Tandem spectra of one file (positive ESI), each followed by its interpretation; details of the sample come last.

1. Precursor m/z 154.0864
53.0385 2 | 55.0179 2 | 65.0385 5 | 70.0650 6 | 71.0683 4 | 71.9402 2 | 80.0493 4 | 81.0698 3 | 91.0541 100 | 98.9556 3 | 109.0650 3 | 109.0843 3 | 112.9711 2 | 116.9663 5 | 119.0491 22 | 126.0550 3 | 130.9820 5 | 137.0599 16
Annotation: Putatively Dopamine (C8H11NO2, [M+H]+): NCCc1ccc(O)c(O)c1. (Phenols). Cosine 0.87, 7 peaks. Retention 1.0 min.
Peak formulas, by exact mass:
- 137.0599 = C8H9O2+ (NH3 lost)
- 119.0491 = C8H7O+ (H2O + NH3 lost)
- 109.0650 = C7H9O+ (CH3NO lost)
- 91.0541 = C7H7+ benzyl/tropylium
- 81.0698 = C6H9+ (C2H3NO2 lost)
- 65.0385 = C5H5+ (C3H7NO2 lost)

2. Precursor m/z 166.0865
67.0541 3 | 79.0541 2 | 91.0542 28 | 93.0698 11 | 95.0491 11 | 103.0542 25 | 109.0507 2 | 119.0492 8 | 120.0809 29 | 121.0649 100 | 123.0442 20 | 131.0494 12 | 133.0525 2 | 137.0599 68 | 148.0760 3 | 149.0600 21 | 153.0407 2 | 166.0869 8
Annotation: Ion formula C9H12NO2+; adduct and structure open. Class: Tetrahydroisoquinolines. Retention 0.9 min.
Peak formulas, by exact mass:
- 166.0869 = precursor
- 149.0600 = C9H9O2+ (NH3 lost)
- 137.0599 = C8H9O2+ (CH3N lost)
- 131.0494 = C9H7O+ (H2O + NH3 lost)
- 123.0442 = C7H7O2+ (C2H5N lost)
- 121.0649 = C8H9O+ (CH3NO lost)
- 120.0809 = C8H10N+ (CH2O2 lost)
- 119.0492 = C8H7O+ (CH5NO lost)
- 103.0542 = C8H7+ (CH5NO2 lost)
- 95.0491 = C6H7O+ (C3H5NO lost)
- 93.0698 = C7H9+ (C2H3NO2 lost)
- 91.0542 = C7H7+ (C2H5NO2 lost)

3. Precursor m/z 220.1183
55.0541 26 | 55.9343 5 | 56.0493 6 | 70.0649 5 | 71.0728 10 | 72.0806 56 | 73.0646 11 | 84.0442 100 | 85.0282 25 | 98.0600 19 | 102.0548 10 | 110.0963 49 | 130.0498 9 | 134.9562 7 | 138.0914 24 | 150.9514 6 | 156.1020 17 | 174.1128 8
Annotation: Likely formula C9H17NO5 ([M+H]+, ion C9H18NO5+). Class: Carboxylic acids and derivatives. Retention 0.9 min.
Peak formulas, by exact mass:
- 174.1128 = C8H16NO3+ (CH2O2 lost)
- 156.1020 = C8H14NO2+ (CH2O2 + H2O lost)
- 138.0914 = C8H12NO+ (CH6O4 lost)
- 130.0498 = C5H8NO3+ (C4H10O2 lost)
- 110.0963 = C7H12N+
- 102.0548 = C4H8NO2+
- 98.0600 = C5H8NO+
- 85.0282 = C4H5O2+
- 84.0442 = C4H6NO+
- 73.0646 = C4H9O+
- 72.0806 = C4H10N+
- 70.0649 = C4H8N+
- 56.0493 = C3H6N+
- 55.0541 = C4H7+

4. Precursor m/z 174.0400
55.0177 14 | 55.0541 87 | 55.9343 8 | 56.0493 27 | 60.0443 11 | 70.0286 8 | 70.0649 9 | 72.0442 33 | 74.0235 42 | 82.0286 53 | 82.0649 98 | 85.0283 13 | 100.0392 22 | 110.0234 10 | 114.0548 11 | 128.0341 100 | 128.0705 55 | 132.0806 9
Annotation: Ion formula probably C6H8NO5+. Retention 0.9 min.
Peak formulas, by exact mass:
- 128.0341 = C5H6NO3+ (CH2O2 lost)
- 110.0234 = C5H4NO2+ (CH2O2 + H2O lost)
- 100.0392 = C4H6NO2+ (C2H2O3 lost)
- 85.0283 = C4H5O2+ (C2H3NO3 lost)
- 82.0286 = C4H4NO+ (C2H4O4 lost)
- 74.0235 = C2H4NO2+
- 72.0442 = C3H6NO+
- 70.0286 = C3H4NO+
- 60.0443 = C2H6NO+
- 56.0493 = C3H6N+
- 55.0541 = C4H7+
- 55.0177 = C3H3O+

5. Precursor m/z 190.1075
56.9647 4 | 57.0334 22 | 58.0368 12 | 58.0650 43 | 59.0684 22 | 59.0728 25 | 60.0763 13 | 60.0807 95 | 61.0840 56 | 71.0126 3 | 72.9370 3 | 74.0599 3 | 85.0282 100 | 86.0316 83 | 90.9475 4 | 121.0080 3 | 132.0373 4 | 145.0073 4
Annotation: Ion formula C8H16NO4+; adduct and structure open. Retention 0.9 min.
Peak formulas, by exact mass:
- 85.0282 = C4H5O2+
- 60.0807 = C3H10N+
- 58.0650 = C3H8N+
- 57.0334 = C3H5O+

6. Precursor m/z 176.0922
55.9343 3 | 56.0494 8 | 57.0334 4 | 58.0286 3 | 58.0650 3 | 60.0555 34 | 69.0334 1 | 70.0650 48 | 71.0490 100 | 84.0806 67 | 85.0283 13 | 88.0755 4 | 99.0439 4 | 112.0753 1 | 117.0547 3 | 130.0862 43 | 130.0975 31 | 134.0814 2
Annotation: Likely formula C7H13NO4 ([M+H]+, ion C7H14NO4+). Class: Carboxylic acids and derivatives. Retention 0.9 min.
Peak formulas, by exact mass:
- 130.0862 = C6H12NO2+ (CH2O2 lost)
- 99.0439 = C5H7O2+ (C2H7NO2 lost)
- 88.0755 = C4H10NO+ (C3H4O3 lost)
- 85.0283 = C4H5O2+ (C3H9NO2 lost)
- 84.0806 = C5H10N+ (C2H4O4 lost)
- 71.0490 = C4H7O+
- 70.0650 = C4H8N+
- 56.0494 = C3H6N+

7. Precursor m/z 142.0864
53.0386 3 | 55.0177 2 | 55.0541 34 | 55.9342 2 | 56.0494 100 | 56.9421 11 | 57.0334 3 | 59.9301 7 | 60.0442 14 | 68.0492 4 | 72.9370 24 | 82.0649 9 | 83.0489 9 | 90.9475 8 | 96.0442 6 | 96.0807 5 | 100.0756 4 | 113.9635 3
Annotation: Ion formula C7H12NO2+; adduct and structure open. Possibly formed in the source. Retention 1.0 min.
Peak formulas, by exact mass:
- 100.0756 = C5H10NO+ (C2H2O lost)
- 96.0807 = C6H10N+ (CH2O2 lost)
- 96.0442 = C5H6NO+ (C2H6O lost)
- 83.0489 = C5H7O+ (C2H5NO lost)
- 82.0649 = C5H8N+ (C2H4O2 lost)
- 60.0442 = C2H6NO+ (C5H6O lost)
- 56.0494 = C3H6N+ (C4H6O2 lost)
- 55.0541 = C4H7+ (C3H5NO2 lost)

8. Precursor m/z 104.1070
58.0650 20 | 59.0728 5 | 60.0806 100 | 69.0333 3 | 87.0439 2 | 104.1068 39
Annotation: Ion formula C5H14NO+; adduct and structure open. Class: Organonitrogen compounds. Possibly formed in the source. Retention 0.8 min.
Peak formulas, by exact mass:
- 104.1068 = precursor
- 60.0806 = C3H10N+ (C2H4O lost)
- 58.0650 = C3H8N+ (C2H6O lost)

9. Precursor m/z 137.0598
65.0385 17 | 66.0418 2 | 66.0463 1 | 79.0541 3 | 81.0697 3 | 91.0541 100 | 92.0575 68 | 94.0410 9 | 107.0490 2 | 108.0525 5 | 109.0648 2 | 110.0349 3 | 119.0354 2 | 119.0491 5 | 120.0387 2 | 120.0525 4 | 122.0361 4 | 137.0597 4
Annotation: Ion formula C8H9O2+; adduct and structure open. Possibly formed in the source. Retention 1.0 min.
Peak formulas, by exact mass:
- 137.0597 = precursor
- 119.0491 = C8H7O+ (H2O lost)
- 91.0541 = C7H7+ (CH2O2 lost)
- 65.0385 = C5H5+ (C3H4O2 lost)

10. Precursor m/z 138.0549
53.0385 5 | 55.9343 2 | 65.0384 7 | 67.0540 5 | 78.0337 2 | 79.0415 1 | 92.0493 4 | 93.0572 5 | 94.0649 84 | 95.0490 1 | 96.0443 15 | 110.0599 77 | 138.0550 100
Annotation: Ion formula C7H8NO2+; adduct and structure open. Class: Pyridines and derivatives. Retention 0.8 min.
Peak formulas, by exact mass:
- 138.0550 = precursor
- 110.0599 = C6H8NO+ (CO lost)
- 96.0443 = C5H6NO+ (C2H2O lost)
- 94.0649 = C6H8N+ (CO2 lost)
- 92.0493 = C6H6N+ (CH2O2 lost)
- 67.0540 = C5H7+ (C2HNO2 lost)
- 65.0384 = C5H5+ (C2H3NO2 lost)
- 53.0385 = C4H5+ (C3H3NO2 lost)

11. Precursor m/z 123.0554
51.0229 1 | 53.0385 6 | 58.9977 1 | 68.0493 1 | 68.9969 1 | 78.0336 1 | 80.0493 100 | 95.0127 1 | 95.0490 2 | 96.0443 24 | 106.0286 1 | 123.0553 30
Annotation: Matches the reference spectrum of Nicotinamide. Formula C6H6N2O, ion [M+H]+, structure NC(=O)c1cccnc1. Compound class: Pyridines and derivatives. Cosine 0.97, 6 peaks. Retention 1.0 min.
Peak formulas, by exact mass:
- 123.0553 = precursor
- 106.0286 = C6H4NO+ (NH3 lost)
- 96.0443 = C5H6NO+ (HCN lost)
- 80.0493 = C5H6N+ (HNCO lost)
- 78.0336 = C5H4N+ (CH3NO lost)
- 68.0493 = C4H6N+ (C2HNO lost)
- 53.0385 = C4H5+ (C2H2N2O lost)

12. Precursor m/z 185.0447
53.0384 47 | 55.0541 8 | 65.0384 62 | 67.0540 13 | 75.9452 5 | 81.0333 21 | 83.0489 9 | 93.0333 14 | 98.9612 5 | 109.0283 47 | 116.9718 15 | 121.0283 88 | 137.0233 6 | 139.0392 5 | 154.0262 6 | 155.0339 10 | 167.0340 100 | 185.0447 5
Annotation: Likely formula C8H8O5 ([M+H]+, ion C8H9O5+). Retention 1.3 min.
Peak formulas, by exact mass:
- 185.0447 = precursor
- 167.0340 = C8H7O4+ (H2O lost)
- 155.0339 = C7H7O4+ (CH2O lost)
- 139.0392 = C7H7O3+ (CH2O2 lost)
- 137.0233 = C7H5O3+ (CH4O2 lost)
- 121.0283 = C7H5O2+ (CH2O2 + H2O lost)
- 109.0283 = C6H5O2+ (C2H4O3 lost)
- 93.0333 = C6H5O+ (C2H4O4 lost)
- 83.0489 = C5H7O+
- 81.0333 = C5H5O+
- 67.0540 = C5H7+
- 65.0384 = C5H5+
- 55.0541 = C4H7+
- 53.0384 = C4H5+

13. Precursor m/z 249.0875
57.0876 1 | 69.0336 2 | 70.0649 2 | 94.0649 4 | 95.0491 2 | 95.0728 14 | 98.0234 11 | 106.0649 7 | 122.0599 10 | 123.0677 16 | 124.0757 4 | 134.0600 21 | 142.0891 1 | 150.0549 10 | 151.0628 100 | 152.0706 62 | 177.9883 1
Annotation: Likely formula C12H12N2O4 ([M+H]+, ion C12H13N2O4+). Retention 1.3 min.
Peak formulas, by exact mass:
- 152.0706 = C8H10NO2+ (C4H3NO2 lost)
- 151.0628 = C8H9NO2+•
- 150.0549 = C8H8NO2+ (C4H5NO2 lost)
- 134.0600 = C8H8NO+
- 123.0677 = C7H9NO+•
- 122.0599 = C7H8NO+
- 106.0649 = C7H8N+
- 98.0234 = C4H4NO2+
- 94.0649 = C6H8N+

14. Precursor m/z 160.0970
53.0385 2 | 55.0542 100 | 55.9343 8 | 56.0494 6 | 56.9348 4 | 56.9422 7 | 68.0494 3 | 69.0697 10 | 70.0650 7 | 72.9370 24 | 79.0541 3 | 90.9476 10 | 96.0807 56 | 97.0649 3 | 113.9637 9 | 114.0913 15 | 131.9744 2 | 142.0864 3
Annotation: Likely formula C7H13NO3 ([M+H]+, ion C7H14NO3+). Class: Carboxylic acids and derivatives. Retention 0.9 min.
Peak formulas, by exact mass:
- 114.0913 = C6H12NO+ (CH2O2 lost)
- 96.0807 = C6H10N+ (CH2O2 + H2O lost)
- 70.0650 = C4H8N+ (C3H6O3 lost)
- 69.0697 = C5H9+ (C2H5NO3 lost)
- 56.0494 = C3H6N+
- 55.0542 = C4H7+
Chance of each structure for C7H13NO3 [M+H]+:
- 5-hydroxy-6-methylpiperidine-2-carboxylic acid, CC1NC(C(=O)O)CCC1O (6%)
- 3-hydroxy-6-methylpiperidine-2-carboxylic acid, CC1CCC(O)C(C(=O)O)N1 (4%)
- 7-hydroxyazepane-2-carboxylic acid, O=C(O)C1CCCCC(O)N1 (3%)
- something else (87%)

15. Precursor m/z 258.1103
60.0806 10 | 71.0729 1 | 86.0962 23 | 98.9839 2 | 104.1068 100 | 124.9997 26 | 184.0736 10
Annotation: Neutral formula C8H20NO6P ([M+H]+); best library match Glycero-3-phosphocholine, SMILES C[N+](C)(C)CCOP(=O)([O-])OCC(O)CO. Class: Lipids and lipid-like molecules > Glycerophospholipids. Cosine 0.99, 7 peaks. Retention 0.8 min.
Peak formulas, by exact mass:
- 184.0736 = C5H15NO4P+ (C3H6O2 lost)
- 124.9997 = C2H6O4P+
- 104.1068 = C5H14NO+
- 98.9839 = H4O4P+
- 86.0962 = C5H12N+
- 60.0806 = C3H10N+

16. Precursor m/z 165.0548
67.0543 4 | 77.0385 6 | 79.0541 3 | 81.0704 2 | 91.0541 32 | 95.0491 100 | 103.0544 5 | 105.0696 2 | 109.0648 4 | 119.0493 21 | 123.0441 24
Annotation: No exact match. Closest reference: Tropic acid, O=C(O)C(CO)c1ccccc1 ([M+H-H2O]+ 149.0597), shifted by +15.9949 (+O). That gives C9H9O3+. Likely change: an extra oxygen (hydroxylated or oxidized form). The link is tentative. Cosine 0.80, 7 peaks. Retention 1.0 min.
Peak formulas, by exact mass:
- 123.0441 = C7H7O2+ (C2H2O lost)
- 119.0493 = C8H7O+ (CH2O2 lost)
- 109.0648 = C7H9O+ (C2O2 lost)
- 103.0544 = C8H7+ (CH2O3 lost)
- 95.0491 = C6H7O+ (C3H2O2 lost)
- 91.0541 = C7H7+ (C2H2O3 lost)
- 79.0541 = C6H7+ (C3H2O3 lost)
- 77.0385 = C6H5+ (C3H4O3 lost)

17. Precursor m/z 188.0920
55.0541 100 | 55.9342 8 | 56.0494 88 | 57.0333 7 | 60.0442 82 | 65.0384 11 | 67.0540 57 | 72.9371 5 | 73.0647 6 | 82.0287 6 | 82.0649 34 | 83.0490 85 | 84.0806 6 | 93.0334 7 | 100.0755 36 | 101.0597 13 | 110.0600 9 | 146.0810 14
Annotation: Ion formula C8H14NO4+; adduct and structure open. Retention 1.0 min.
Peak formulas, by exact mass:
- 146.0810 = C6H12NO3+ (C2H2O lost)
- 110.0600 = C6H8NO+ (C2H6O3 lost)
- 101.0597 = C5H9O2+ (C3H5NO2 lost)
- 100.0755 = C5H10NO+ (C3H4O3 lost)
- 93.0334 = C6H5O+ (C2H9NO3 lost)
- 84.0806 = C5H10N+
- 83.0490 = C5H7O+
- 82.0649 = C5H8N+
- 82.0287 = C4H4NO+
- 73.0647 = C4H9O+
- 67.0540 = C5H7+
- 65.0384 = C5H5+
- 60.0442 = C2H6NO+
- 57.0333 = C3H5O+
- 56.0494 = C3H6N+
- 55.0541 = C4H7+

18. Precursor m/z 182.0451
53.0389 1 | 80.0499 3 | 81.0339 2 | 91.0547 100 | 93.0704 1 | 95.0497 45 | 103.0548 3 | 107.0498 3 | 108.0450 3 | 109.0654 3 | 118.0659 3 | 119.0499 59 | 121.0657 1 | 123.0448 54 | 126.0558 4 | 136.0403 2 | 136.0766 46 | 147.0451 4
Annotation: Ion formula C8H8NO4+; adduct and structure open. Another ion of the same compound would help confirm this. Retention 1.0 min.
Peak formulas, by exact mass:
- 123.0448 = C7H7O2+ (CHNO2 lost)
- 95.0497 = C6H7O+ (C2HNO3 lost)
- 91.0547 = C7H7+ (CHNO4 lost)

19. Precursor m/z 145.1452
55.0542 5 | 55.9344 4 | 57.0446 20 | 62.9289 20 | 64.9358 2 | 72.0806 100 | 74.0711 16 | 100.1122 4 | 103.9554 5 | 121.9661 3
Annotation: Likely formula C6H16N4 ([M+H]+, ion C6H17N4+). Class: Organonitrogen compounds. Retention 0.7 min.
Peak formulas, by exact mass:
- 72.0806 = C4H10N+ (C2H7N3 lost)
- 57.0446 = C2H5N2+ (C4H12N2 lost)
- 55.0542 = C4H7+ (C2H10N4 lost)
Chance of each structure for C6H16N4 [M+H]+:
- N6-Methylagmatine, CNC(=N)NCCCCN (11%)
- 1-(4-aminobutyl)-1-methylguanidine, CN(CCCCN)C(=N)N (in silico) (4%)
- something else (85%)

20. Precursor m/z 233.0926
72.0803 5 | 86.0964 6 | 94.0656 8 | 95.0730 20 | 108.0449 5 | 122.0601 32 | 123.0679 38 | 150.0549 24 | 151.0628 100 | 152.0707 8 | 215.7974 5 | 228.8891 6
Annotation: Likely formula C12H12N2O3 ([M+H]+, ion C12H13N2O3+). Retention 1.2 min.
Peak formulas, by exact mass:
- 152.0707 = C8H10NO2+ (C4H3NO lost)
- 151.0628 = C8H9NO2+•
- 150.0549 = C8H8NO2+ (C4H5NO lost)
- 123.0679 = C7H9NO+•
- 122.0601 = C7H8NO+
- 108.0449 = C6H6NO+
- 94.0656 = C6H8N+
Chance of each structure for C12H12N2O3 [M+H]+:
- N-[4-(3-cyano-2-oxopropoxy)phenyl]acetamide, CC(=O)Nc1ccc(OCC(=O)CC#N)cc1 (11%)
- something else (89%)

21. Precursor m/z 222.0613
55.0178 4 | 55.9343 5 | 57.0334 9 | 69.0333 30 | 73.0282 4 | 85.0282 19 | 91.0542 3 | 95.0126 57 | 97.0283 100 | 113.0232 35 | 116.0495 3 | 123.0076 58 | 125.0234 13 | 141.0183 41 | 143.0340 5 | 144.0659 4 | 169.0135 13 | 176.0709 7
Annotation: Likely formula C7H8O7 ([M+NH4]+, ion C7H12NO7+). Retention 1.0 min.
Peak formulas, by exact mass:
- 169.0135 = C7H5O5+ (2 H2O + NH3 lost)
- 143.0340 = C6H7O4+ (CH5NO3 lost)
- 141.0183 = C6H5O4+ (CH7NO3 lost)
- 125.0234 = C6H5O3+ (CH7NO4 lost)
- 113.0232 = C5H5O3+
- 97.0283 = C5H5O2+
- 95.0126 = C5H3O2+
- 85.0282 = C4H5O2+
- 69.0333 = C4H5O+
- 57.0334 = C3H5O+

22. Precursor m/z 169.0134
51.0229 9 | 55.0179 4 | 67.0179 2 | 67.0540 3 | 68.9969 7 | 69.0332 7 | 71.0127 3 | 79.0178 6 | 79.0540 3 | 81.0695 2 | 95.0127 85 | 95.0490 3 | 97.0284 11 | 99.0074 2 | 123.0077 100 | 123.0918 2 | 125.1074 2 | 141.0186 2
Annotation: Ion formula C7H5O5+; adduct and structure open. Retention 1.0 min.
Peak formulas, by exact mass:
- 97.0284 = C5H5O2+ (C2O3 lost)
- 95.0127 = C5H3O2+ (C2H2O3 lost)
- 79.0178 = C5H3O+ (C2H2O4 lost)
- 69.0332 = C4H5O+ (C3O4 lost)
- 68.9969 = C3HO2+
- 55.0179 = C3H3O+
- 51.0229 = C4H3+

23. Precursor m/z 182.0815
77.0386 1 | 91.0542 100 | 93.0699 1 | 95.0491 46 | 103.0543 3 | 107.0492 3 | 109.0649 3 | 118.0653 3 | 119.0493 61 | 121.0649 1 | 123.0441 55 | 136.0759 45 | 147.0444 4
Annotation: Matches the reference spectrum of Tyrosine. Formula C9H11NO3, ion [M+H]+, structure NC(Cc1ccc(O)cc1)C(=O)O. Compound class: Organic acids and derivatives / Carboxylic acids and derivatives. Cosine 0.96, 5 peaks. Retention 1.0 min.
Peak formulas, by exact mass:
- 136.0759 = C8H10NO+ tyrosine immonium
- 123.0441 = C7H7O2+ (C2H5NO lost)
- 119.0493 = C8H7O+ (CH5NO2 lost)
- 95.0491 = C6H7O+ (piece *c1ccc(O)cc1)
- 91.0542 = C7H7+ benzyl/tropylium

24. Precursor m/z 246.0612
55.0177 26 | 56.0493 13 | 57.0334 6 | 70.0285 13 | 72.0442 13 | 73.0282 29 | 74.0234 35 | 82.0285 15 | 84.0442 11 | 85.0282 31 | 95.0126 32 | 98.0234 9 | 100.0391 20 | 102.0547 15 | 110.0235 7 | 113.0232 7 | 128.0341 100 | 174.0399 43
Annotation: Ion formula C9H12NO7+; adduct and structure open. Class: Carboxylic acids and derivatives. Retention 0.9 min.
Peak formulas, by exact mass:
- 174.0399 = C6H8NO5+ (C3H4O2 lost)
- 128.0341 = C5H6NO3+
- 113.0232 = C5H5O3+
- 110.0235 = C5H4NO2+
- 102.0547 = C4H8NO2+
- 100.0391 = C4H6NO2+
- 98.0234 = C4H4NO2+
- 95.0126 = C5H3O2+
- 85.0282 = C4H5O2+
- 84.0442 = C4H6NO+
- 82.0285 = C4H4NO+
- 74.0234 = C2H4NO2+
- 73.0282 = C3H5O2+
- 72.0442 = C3H6NO+
- 70.0285 = C3H4NO+
- 57.0334 = C3H5O+
- 56.0493 = C3H6N+
- 55.0177 = C3H3O+

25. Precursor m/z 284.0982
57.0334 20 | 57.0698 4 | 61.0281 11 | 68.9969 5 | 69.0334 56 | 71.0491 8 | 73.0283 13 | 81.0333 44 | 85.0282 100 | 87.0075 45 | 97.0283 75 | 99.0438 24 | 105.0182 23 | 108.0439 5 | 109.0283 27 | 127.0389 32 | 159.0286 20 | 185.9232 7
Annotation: Level 3: related to the [M+NH4]+ ion of Difructose anhydride III, OCC1OC2(COC3(CO)OC(CO)C(O)C3O2)C(O)C1O, with -C3H6O (-58.0419 Da). Likely C9H14O9, observed as [M+NH4]+. Treat the relationship as a lead only. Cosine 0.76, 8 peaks. Retention 0.9 min.
Peak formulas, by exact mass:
- 127.0389 = C6H7O3+
- 105.0182 = C3H5O4+
- 99.0438 = C5H7O2+
- 97.0283 = C5H5O2+
- 87.0075 = C3H3O3+
- 85.0282 = C4H5O2+
- 69.0334 = C4H5O+
- 68.9969 = C3HO2+
- 57.0334 = C3H5O+

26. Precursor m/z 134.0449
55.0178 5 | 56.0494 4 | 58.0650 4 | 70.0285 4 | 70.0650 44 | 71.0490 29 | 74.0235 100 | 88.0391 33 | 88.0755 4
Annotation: Ion formula C4H8NO4+; adduct and structure open. Class: Carboxylic acids and derivatives. Retention 0.8 min.
Peak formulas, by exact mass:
- 88.0391 = C3H6NO2+ (CH2O2 lost)
- 74.0235 = C2H4NO2+ (C2H4O2 lost)
- 56.0494 = C3H6N+ (CH2O4 lost)
- 55.0178 = C3H3O+ (CH5NO3 lost)

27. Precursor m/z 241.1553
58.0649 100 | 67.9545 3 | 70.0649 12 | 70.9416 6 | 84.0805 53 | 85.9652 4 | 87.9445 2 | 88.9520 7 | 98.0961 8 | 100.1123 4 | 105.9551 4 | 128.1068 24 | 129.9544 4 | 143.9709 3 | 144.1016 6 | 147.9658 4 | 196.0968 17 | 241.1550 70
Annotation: Ion formula C12H21N2O3+; adduct and structure open. Class: Carboxylic acids and derivatives. Retention 1.0 min.
Peak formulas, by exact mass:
- 241.1550 = precursor
- 196.0968 = C10H14NO3+ (C2H7N lost)
- 144.1016 = C7H14NO2+ (C5H7NO lost)
- 128.1068 = C7H14NO+
- 98.0961 = C6H12N+
- 84.0805 = C5H10N+
- 70.0649 = C4H8N+
- 58.0649 = C3H8N+
Chance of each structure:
- N,N-dimethyl-prolyl-proline, C[N+]1(C)CCCC1C(=O)N1CCCC1C(=O)O as [M]+ (30%)
- CN(C)CCC=CC(=O)N1CCCC1C(=O)O as [M+H]+ (in silico) (3%)
- something else (67%)

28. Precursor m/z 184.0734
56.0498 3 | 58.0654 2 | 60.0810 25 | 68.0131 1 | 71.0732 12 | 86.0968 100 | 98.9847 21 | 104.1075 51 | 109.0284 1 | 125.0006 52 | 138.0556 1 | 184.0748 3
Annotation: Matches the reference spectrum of Phosphocholine. Formula C5H15NO4P, ion [M]+, structure C[N+](C)(C)CCOP(=O)(O)O. (Organic nitrogen compounds / Organonitrogen compounds). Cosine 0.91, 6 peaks. Retention 0.8 min.
Peak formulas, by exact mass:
- 184.0748 = precursor
- 125.0006 = C2H6O4P+ (C3H9N lost)
- 104.1075 = C5H14NO+ choline
- 98.9847 = H4O4P+ (C5H11N lost)
- 86.0968 = C5H12N+ (H3PO4 lost)
- 60.0810 = C3H10N+ protonated trimethylamine
- 58.0654 = C3H8N+ dimethyliminium
- 56.0498 = C3H6N+

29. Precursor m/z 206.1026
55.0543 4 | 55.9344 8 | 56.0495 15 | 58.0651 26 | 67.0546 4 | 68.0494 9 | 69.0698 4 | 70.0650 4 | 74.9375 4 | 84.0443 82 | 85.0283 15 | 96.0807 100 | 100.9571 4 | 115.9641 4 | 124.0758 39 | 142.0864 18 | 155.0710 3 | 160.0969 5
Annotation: Likely formula C8H15NO5 ([M+H]+, ion C8H16NO5+). Class: Carboxylic acids and derivatives. Retention 0.9 min.
Peak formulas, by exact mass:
- 160.0969 = C7H14NO3+ (CH2O2 lost)
- 142.0864 = C7H12NO2+ (CH2O2 + H2O lost)
- 124.0758 = C7H10NO+ (CH6O4 lost)
- 96.0807 = C6H10N+
- 85.0283 = C4H5O2+
- 84.0443 = C4H6NO+
- 68.0494 = C4H6N+
- 58.0651 = C3H8N+
- 56.0495 = C3H6N+
- 55.0543 = C4H7+
Chance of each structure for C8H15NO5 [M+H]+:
- 2-(2-hydroxypropylamino)pentanedioic acid, CC(O)CNC(CCC(=O)O)C(=O)O (19%)
- something else (81%)

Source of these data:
Sample origin: Piper
Instrument: Orbitrap ID-X
Preparation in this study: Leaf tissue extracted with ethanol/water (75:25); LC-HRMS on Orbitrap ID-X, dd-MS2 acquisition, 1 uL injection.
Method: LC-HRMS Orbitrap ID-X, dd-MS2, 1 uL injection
Extract: ethanol/water 75:25
Material: leaf
Project: Piper Plants LC-HRMS Screening
